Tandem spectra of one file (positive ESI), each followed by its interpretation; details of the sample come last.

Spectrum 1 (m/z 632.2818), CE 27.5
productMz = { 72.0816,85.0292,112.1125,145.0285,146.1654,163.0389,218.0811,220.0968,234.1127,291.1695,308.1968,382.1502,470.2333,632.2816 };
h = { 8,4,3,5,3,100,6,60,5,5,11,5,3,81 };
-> Likely formula C31H41N3O11 ([M+H]+, ion C31H42N3O11+). (p = 0.99).
Peak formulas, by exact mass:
632.2816 = precursor
382.1502 = C18H24NO8+
308.1968 = C16H26N3O3+
234.1127 = C13H16NO3+
220.0968 = C12H14NO3+
218.0811 = C12H12NO3+
163.0389 = C9H7O3+
145.0285 = C9H5O2+
72.0816 = C4H10N+

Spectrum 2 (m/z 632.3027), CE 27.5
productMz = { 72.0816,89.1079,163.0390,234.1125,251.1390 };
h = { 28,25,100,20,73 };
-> Not annotated.

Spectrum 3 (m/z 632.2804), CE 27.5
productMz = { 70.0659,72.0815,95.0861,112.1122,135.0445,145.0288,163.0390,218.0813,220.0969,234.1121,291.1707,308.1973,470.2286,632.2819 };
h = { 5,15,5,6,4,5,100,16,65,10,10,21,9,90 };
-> Likely formula C31H41N3O11 ([M+H]+, ion C31H42N3O11+). (p = 0.99).
Peak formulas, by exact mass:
632.2819 = precursor
470.2286 = C25H32N3O6+ (loss of C6H10O5)
308.1973 = C16H26N3O3+
291.1707 = C16H23N2O3+
234.1121 = C13H16NO3+
220.0969 = C12H14NO3+
218.0813 = C12H12NO3+
163.0390 = C9H7O3+
145.0288 = C9H5O2+
135.0445 = C8H7O2+
112.1122 = C7H14N+
95.0861 = C7H11+
72.0815 = C4H10N+
70.0659 = C4H8N+

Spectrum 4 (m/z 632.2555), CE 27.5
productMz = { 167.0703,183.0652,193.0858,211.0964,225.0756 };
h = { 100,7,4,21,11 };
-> Likely formula C28H38O15 ([M+NH4]+, ion C28H42NO15+). (p = 0.95).
Peak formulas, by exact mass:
225.0756 = C11H13O5+
211.0964 = C11H15O4+
193.0858 = C11H13O3+
183.0652 = C9H11O4+
167.0703 = C9H11O3+

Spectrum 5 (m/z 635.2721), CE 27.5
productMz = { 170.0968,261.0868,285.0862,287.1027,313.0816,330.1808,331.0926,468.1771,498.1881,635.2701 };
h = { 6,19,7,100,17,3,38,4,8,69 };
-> No annotation.

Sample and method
Study organism: Selaginella moellendorffii
Instrument: Q Exactive
Title: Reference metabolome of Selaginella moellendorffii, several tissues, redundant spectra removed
